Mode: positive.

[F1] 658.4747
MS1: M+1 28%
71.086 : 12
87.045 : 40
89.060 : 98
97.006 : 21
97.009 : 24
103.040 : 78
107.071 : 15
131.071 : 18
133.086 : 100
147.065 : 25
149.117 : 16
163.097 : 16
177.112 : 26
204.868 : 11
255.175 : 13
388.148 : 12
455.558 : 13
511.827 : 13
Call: C32H68NO12+; most likely C32H64O12 as [M+NH4]+. No structure assigned. Likely class: Carboxylic acids and derivatives. Retention 1.9 min. Collision energy 27.5.
Peak formulas, by exact mass: 255.175 C18H23O+; 177.112 C8H17O4+; 163.097 C7H15O4+; 149.117 C7H17O3+; 147.065 C6H11O4+; 133.086 C6H13O3+; 131.071 C6H11O3+; 107.071 C4H11O3+; 103.040 C4H7O3+; 89.060 C4H9O2+; 87.045 C4H7O2+; 71.086 C5H11+
Candidates for C32H64O12 [M+NH4]+, with the chance of each: CCCCCCCCCCCCOCCOCCOCCOCCOCCOCCOCCOCCOCCOCC(=O)O: 0.08; CCCCCCCCOCCOCCOCCOCCOCCOCCOCCOCCOCCOCC(=O)OC(C)(C)C: 0.07; none of these: 0.85

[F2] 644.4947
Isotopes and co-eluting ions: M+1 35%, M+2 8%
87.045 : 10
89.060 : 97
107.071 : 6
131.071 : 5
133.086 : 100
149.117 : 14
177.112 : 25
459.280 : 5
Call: C32H70NO11+; most likely C32H66O11 as [M+NH4]+. No structure assigned. Likely class: Organooxygen compounds. Retention 2.1 min. Collision energy 27.5.
Peak formulas, by exact mass: 459.280 C20H43O11+; 177.112 C8H17O4+; 149.117 C7H17O3+; 133.086 C6H13O3+; 131.071 C6H11O3+; 107.071 C4H11O3+; 89.060 C4H9O2+; 87.045 C4H7O2+
Candidates for C32H66O11 [M+NH4]+, with the chance of each: CCCCCCCCCCCCOCCOCCOCCOCCOCCOCCOCCOCCOCCOCCO: 0.37; CC(C)CC(C)CC(CC(C)C)OCCOCCOCCOCCOCCOCCOCCOCCOCCOCCO: 0.06; CCCCCCCCCCC(C)OCCOCCOCCOCCOCCOCCOCCOCCOCCOCCO (in silico): 0.04; none of these: 0.53

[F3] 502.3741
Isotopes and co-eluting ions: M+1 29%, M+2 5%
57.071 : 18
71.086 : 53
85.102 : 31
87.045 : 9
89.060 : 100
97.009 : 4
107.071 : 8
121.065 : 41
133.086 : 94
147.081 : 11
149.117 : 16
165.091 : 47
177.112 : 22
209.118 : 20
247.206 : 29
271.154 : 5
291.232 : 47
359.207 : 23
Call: Ion formula C27H52NO7+; adduct and structure open. Likely class: Benzene and substituted derivatives. Retention 2.3 min. Collision energy 27.5.
Peak formulas, by exact mass: 359.207 C18H31O7+; 247.206 C17H27O+; 209.118 C12H17O3+; 165.091 C10H13O2+; 149.117 C7H17O3+; 147.081 C10H11O+; 121.065 C8H9O+; 107.071 C4H11O3+; 87.045 C4H7O2+; 85.102 C6H13+; 71.086 C5H11+; 57.071 C4H9+

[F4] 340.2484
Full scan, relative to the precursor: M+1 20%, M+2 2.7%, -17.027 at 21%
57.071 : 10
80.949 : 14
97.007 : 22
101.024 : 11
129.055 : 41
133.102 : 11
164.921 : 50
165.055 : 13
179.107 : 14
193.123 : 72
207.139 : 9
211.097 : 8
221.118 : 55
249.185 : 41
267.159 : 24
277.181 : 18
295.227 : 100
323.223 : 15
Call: Ion formula C19H34NO4+; adduct and structure open. Retention 2.5 min. Collision energy 27.5.
Peak formulas, by exact mass: 323.223 C19H31O4+ (loss of NH3); 295.227 C18H31O3+ (loss of CH3NO); 277.181 C17H25O3+ (loss of C2H9NO); 267.159 C15H23O4+ (loss of C4H11N); 249.185 C16H25O2+ (loss of C3H9NO2); 211.097 C11H15O4+; 207.139 C13H19O2+; 193.123 C12H17O2+; 179.107 C11H15O2+; 165.055 C9H9O3+; 133.102 C10H13+; 129.055 C6H9O3+; 101.024 C4H5O3+; 57.071 C4H9+

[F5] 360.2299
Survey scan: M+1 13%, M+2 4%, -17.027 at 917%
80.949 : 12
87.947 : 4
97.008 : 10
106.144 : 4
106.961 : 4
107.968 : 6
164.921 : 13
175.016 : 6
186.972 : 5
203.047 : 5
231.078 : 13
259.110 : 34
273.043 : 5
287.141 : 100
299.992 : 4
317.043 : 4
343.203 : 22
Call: Ion formula C18H35NO4P+; adduct and structure open. This ion alone may not settle the call. Retention 2.6 min. Collision energy 27.5.
Peak formulas, by exact mass: 287.141 C14H24O4P+ (loss of C4H11N); 259.110 C12H20O4P+; 231.078 C10H16O4P+; 203.047 C8H12O4P+; 175.016 C6H8O4P+

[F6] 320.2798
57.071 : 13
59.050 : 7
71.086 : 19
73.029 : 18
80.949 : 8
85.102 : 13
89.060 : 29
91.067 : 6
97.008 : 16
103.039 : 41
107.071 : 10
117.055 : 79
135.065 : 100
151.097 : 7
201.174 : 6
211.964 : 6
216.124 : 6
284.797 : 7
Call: C17H38NO4+; most likely C17H34O4 as [M+NH4]+. No structure assigned. Retention 3.2 min. Collision energy 27.5.
Peak formulas, by exact mass: 151.097 C6H15O4+; 135.065 C5H11O4+; 117.055 C5H9O3+; 107.071 C4H11O3+; 103.039 C4H7O3+; 85.102 C6H13+; 73.029 C3H5O2+; 71.086 C5H11+; 59.050 C3H7O+; 57.071 C4H9+
Candidates for C17H34O4 [M+NH4]+, with the chance of each: dodecyl 2-(2-methoxyethoxy)acetate, CCCCCCCCCCCCOC(=O)COCCOC: 0.15; none of these: 0.85

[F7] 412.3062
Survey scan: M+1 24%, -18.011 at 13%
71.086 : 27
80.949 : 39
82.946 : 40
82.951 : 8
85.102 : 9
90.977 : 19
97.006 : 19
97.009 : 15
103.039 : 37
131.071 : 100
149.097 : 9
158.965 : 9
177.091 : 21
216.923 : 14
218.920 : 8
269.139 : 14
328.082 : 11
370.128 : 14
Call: C23H42NO5+; most likely C23H38O5 as [M+NH4]+. No structure assigned. Retention 3.4 min. Collision energy 27.5.
Peak formulas, by exact mass: 269.139 C14H21O5+; 177.091 C11H13O2+; 149.097 C10H13O+; 131.071 C6H11O3+; 103.039 C4H7O3+; 85.102 C6H13+; 71.086 C5H11+

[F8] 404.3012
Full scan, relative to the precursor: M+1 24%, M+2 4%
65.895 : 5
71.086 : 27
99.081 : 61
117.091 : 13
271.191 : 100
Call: Ion formula C21H42NO6+; adduct and structure open. Retention 4.0 min. Collision energy 27.5.
Peak formulas, by exact mass: 271.191 C15H27O4+; 117.091 C6H13O2+; 99.081 C6H11O+; 71.086 C5H11+

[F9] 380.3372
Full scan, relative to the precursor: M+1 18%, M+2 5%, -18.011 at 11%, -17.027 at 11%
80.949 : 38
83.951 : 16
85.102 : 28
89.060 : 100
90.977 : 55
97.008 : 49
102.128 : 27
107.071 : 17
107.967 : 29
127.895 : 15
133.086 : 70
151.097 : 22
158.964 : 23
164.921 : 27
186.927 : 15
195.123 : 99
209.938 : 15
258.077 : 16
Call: Ion formula C20H46NO5+; adduct and structure open. Likely class: Organooxygen compounds. Retention 4.2 min. Collision energy 27.5.
Peak formulas, by exact mass: 195.123 C8H19O5+; 151.097 C6H15O4+; 107.071 C4H11O3+; 85.102 C6H13+

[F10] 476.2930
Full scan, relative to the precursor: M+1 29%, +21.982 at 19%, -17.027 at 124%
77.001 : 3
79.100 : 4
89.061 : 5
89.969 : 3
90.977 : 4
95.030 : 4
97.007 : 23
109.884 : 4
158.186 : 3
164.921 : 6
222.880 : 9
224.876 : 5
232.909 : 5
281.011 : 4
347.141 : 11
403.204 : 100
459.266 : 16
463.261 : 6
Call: No annotation. Retention 4.5 min. Collision energy 27.5.

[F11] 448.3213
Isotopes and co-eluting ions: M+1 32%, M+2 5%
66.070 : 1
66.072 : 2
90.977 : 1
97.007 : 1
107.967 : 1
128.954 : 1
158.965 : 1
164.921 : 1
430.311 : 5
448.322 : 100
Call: No confident match or formula. Retention 5.2 min. Collision energy 27.5.

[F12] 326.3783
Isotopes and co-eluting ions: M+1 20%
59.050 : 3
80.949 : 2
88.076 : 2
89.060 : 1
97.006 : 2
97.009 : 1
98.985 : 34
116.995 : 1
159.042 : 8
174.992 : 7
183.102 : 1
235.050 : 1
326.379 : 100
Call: No confident match or formula. Retention 5.5 min. Collision energy 27.5.

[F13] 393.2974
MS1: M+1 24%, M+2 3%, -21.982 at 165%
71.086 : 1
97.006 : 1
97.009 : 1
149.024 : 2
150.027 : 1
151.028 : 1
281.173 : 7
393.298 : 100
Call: Di(2-ethylhexyl) adipate, C22H42O4, [M+Na]+, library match (level 2). SMILES C(CCCC(=O)OCC(CC)CCCC)C(=O)OCC(CC)CCCC. Belongs to Fatty Acyls. Retention 5.7 min. Collision energy 27.5.
Peak formulas, by exact mass: 393.298 C22H42NaO4+ (precursor); 281.173 C14H26NaO4+; 71.086 C5H11+

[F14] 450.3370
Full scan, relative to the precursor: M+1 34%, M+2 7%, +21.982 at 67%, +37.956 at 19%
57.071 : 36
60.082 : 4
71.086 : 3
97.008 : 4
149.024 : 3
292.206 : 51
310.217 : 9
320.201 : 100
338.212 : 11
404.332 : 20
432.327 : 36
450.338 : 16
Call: Level 4: C30H43NO2 | [M+H]+. Retention 6.5 min. Collision energy 27.5.
Peak formulas, by exact mass: 450.338 C30H44NO2+ (precursor); 432.327 C30H42NO+ (loss of H2O); 404.332 C29H42N+ (loss of CH2O2); 320.201 C22H26NO+; 310.217 C21H28NO+; 292.206 C21H26N+; 57.071 C4H9+

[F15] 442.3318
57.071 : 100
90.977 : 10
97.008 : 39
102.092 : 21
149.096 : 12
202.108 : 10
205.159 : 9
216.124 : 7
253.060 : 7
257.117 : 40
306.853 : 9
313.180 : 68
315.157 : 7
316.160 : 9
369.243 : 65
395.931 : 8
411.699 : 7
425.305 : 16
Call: Ion formula C28H44NO3+; adduct and structure open. Retention 6.5 min. Collision energy 27.5.
Peak formulas, by exact mass: 425.305 C28H41O3+ (loss of NH3); 369.243 C24H33O3+ (loss of C4H11N); 313.180 C20H25O3+; 257.117 C16H17O3+; 205.159 C14H21O+; 149.096 C10H13O+; 57.071 C4H9+

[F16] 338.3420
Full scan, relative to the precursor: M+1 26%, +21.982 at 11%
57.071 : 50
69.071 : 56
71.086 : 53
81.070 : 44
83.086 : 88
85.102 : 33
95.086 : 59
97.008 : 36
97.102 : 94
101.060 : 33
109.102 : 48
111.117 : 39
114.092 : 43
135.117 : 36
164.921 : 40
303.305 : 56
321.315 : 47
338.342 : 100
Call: [M+H]+ of FA 22:1 amide, C22H43NO. Retention 6.8 min. Collision energy 27.5.
Peak formulas, by exact mass: 338.342 C22H44NO+ (precursor); 303.305 C22H39+ (loss of H2O + NH3); 135.117 C10H15+; 114.092 C6H12NO+; 111.117 C8H15+; 109.102 C8H13+; 97.102 C7H13+; 95.086 C7H11+; 85.102 C6H13+; 83.086 C6H11+; 81.070 C6H9+; 71.086 C5H11+; 69.071 C5H9+; 57.071 C4H9+

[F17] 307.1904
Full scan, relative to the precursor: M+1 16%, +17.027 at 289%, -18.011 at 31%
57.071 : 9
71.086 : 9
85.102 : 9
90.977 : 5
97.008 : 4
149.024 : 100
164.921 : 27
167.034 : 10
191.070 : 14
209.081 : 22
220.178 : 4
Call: C18H27O4+; most likely C18H26O4 as [M+H]+. No structure assigned. Likely class: Benzene and substituted derivatives. Retention 7.7 min. Collision energy 27.5.
Peak formulas, by exact mass: 209.081 C11H13O4+ (loss of C7H14); 191.070 C11H11O3+; 167.034 C8H7O4+; 149.024 C8H5O3+; 85.102 C6H13+; 71.086 C5H11+; 57.071 C4H9+

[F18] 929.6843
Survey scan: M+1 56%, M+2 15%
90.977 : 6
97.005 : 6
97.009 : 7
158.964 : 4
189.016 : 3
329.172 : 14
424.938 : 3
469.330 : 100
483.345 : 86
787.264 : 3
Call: No annotation. Retention 7.8 min. Collision energy 27.5.

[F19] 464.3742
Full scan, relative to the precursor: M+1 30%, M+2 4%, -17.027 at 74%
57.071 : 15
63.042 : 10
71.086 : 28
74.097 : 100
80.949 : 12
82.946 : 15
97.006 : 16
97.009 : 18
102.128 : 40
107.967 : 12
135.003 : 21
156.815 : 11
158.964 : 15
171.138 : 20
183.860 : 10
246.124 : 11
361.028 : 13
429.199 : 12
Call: Ion formula C28H50NO4+; adduct and structure open. Retention 10.0 min. Collision energy 27.5.
Peak formulas, by exact mass: 171.138 C10H19O2+; 71.086 C5H11+; 57.071 C4H9+

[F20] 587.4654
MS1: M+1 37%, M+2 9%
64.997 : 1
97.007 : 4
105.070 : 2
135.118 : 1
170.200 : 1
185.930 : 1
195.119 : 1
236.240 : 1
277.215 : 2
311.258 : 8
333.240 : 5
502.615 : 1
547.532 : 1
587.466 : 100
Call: C35H64NaO5+; most likely C35H64O5 as [M+Na]+. No structure assigned. Likely class: Glycerolipids. Retention 10.5 min. Collision energy 27.5.
Peak formulas, by exact mass: 587.466 C35H64NaO5+ (precursor); 333.240 C19H34NaO3+; 311.258 C19H35O3+; 277.215 C16H30NaO2+; 195.119 C15H15+; 135.118 C10H15+; 105.070 C8H9+

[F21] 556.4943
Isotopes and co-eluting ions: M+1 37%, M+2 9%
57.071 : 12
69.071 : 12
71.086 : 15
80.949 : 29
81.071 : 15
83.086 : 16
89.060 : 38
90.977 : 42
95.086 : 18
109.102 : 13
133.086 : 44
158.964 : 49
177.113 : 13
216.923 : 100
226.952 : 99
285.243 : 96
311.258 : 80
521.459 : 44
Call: Fragments are those of a diacylglycerol. Mass fits DG 14:0_16:1, C33H62O5, as [M+NH4]+. Retention 10.5 min. Collision energy 27.5.
Peak formulas, by exact mass: 521.459 C33H61O4+ (loss of H2O + NH3); 311.258 C19H35O3+; 285.243 C17H33O3+; 109.102 C8H13+; 95.086 C7H11+; 83.086 C6H11+; 81.071 C6H9+; 71.086 C5H11+; 69.071 C5H9+; 57.071 C4H9+

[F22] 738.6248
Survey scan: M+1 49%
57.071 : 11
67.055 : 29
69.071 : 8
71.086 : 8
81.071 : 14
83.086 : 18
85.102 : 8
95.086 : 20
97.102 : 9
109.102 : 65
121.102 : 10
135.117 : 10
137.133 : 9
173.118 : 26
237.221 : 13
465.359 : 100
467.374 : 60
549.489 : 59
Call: Ion formula C44H84NO7+; adduct and structure open. Likely class: Glycerolipids. Retention 12.7 min. Collision energy 27.5.
Peak formulas, by exact mass: 549.489 C35H65O4+; 467.374 C28H51O5+; 465.359 C28H49O5+; 237.221 C16H29O+; 173.118 C9H17O3+; 137.133 C10H17+; 135.117 C10H15+; 121.102 C9H13+; 109.102 C8H13+; 97.102 C7H13+; 95.086 C7H11+; 85.102 C6H13+; 83.086 C6H11+; 81.071 C6H9+; 71.086 C5H11+; 69.071 C5H9+; 67.055 C5H7+; 57.071 C4H9+

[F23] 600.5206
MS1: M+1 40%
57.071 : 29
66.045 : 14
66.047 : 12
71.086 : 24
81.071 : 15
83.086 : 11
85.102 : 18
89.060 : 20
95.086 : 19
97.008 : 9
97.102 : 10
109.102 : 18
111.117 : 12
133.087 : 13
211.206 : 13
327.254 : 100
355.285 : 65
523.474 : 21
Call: C35H70NO6+; most likely C35H66O6 as [M+NH4]+. No structure assigned. Likely class: Glycerolipids. Retention 12.8 min. Collision energy 27.5.
Peak formulas, by exact mass: 523.474 C33H63O4+ (loss of C2H7NO2); 355.285 C21H39O4+; 327.254 C19H35O4+; 211.206 C14H27O+; 111.117 C8H15+; 109.102 C8H13+; 97.102 C7H13+; 95.086 C7H11+; 85.102 C6H13+; 83.086 C6H11+; 81.071 C6H9+; 71.086 C5H11+; 57.071 C4H9+

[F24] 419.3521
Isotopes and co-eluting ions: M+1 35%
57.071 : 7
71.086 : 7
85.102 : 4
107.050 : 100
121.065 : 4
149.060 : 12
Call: Ion formula C27H47O3+; adduct and structure open. Likely class: Fatty Acyls. Retention 12.9 min. Collision energy 27.5.
Peak formulas, by exact mass: 149.060 C9H9O2+; 107.050 C7H7O+; 85.102 C6H13+; 71.086 C5H11+; 57.071 C4H9+

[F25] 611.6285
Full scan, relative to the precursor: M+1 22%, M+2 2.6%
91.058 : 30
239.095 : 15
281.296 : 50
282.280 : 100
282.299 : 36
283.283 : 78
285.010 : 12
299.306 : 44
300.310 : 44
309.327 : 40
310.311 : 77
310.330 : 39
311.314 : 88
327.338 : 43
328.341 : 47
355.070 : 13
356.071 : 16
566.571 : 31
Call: No confident match or formula. Retention 13.4 min. Collision energy 27.5.

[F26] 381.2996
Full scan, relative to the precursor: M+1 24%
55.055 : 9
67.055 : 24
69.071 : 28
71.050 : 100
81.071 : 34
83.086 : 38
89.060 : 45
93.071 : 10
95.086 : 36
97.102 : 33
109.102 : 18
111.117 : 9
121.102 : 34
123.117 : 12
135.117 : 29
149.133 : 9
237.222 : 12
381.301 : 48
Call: Ion formula C23H41O4+; adduct and structure open. Possibly formed in the source. Retention 13.9 min. Collision energy 27.5.
Peak formulas, by exact mass: 381.301 C23H41O4+ (precursor); 237.222 C16H29O+; 149.133 C11H17+; 135.117 C10H15+; 123.117 C9H15+; 121.102 C9H13+; 111.117 C8H15+; 109.102 C8H13+; 97.102 C7H13+; 95.086 C7H11+; 93.071 C7H9+; 83.086 C6H11+; 81.071 C6H9+; 71.050 C4H7O+; 69.071 C5H9+; 67.055 C5H7+; 55.055 C4H7+

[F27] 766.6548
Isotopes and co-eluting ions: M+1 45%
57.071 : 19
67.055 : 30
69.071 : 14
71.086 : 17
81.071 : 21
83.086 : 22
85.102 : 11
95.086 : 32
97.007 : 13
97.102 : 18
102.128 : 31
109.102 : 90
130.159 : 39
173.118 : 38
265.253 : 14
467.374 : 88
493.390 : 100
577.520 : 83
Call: Ion formula C46H88NO7+; adduct and structure open. Likely class: Glycerolipids. Retention 14.0 min. Collision energy 27.5.
Peak formulas, by exact mass: 577.520 C37H69O4+; 493.390 C30H53O5+; 467.374 C28H51O5+; 265.253 C18H33O+; 173.118 C9H17O3+; 109.102 C8H13+; 97.102 C7H13+; 95.086 C7H11+; 85.102 C6H13+; 83.086 C6H11+; 81.071 C6H9+; 71.086 C5H11+; 69.071 C5H9+; 67.055 C5H7+; 57.071 C4H9+

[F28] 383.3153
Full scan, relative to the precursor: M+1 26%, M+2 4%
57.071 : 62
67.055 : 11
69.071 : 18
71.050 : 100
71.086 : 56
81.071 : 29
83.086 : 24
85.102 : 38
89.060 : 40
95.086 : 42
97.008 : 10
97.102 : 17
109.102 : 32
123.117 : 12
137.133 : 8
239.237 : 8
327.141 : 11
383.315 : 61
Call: Ion formula C23H43O4+; adduct and structure open. Likely class: Glycerolipids. Possibly formed in the source. Retention 14.0 min. Collision energy 27.5.
Peak formulas, by exact mass: 383.315 C23H43O4+ (precursor); 137.133 C10H17+; 123.117 C9H15+; 109.102 C8H13+; 97.102 C7H13+; 95.086 C7H11+; 85.102 C6H13+; 83.086 C6H11+; 81.071 C6H9+; 71.086 C5H11+; 71.050 C4H7O+; 69.071 C5H9+; 67.055 C5H7+; 57.071 C4H9+

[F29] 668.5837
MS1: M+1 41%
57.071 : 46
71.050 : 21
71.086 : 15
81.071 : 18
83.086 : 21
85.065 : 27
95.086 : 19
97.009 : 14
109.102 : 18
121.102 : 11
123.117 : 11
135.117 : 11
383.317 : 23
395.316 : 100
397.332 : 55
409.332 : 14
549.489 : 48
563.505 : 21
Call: Ion formula probably C40H78NO6+. Retention 14.6 min. Collision energy 27.5.
Peak formulas, by exact mass: 563.505 C36H67O4+; 549.489 C35H65O4+; 409.332 C25H45O4+; 397.332 C24H45O4+; 395.316 C24H43O4+; 383.317 C23H43O4+; 135.117 C10H15+; 123.117 C9H15+; 121.102 C9H13+; 109.102 C8H13+; 95.086 C7H11+; 85.065 C5H9O+; 83.086 C6H11+; 81.071 C6H9+; 71.086 C5H11+; 71.050 C4H7O+; 57.071 C4H9+

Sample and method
Species: Homo sapiens
Instrument: Thermo Q Exactive Orbitrap
Study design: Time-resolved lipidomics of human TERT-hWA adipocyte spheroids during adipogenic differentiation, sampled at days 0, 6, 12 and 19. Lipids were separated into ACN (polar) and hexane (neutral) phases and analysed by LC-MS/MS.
Time: day 19
Treatment: adipogenic differentiation cocktail
Strain: TERT-hWA
Material: Adipocyte spheroids
Extract: hexane phase
Method: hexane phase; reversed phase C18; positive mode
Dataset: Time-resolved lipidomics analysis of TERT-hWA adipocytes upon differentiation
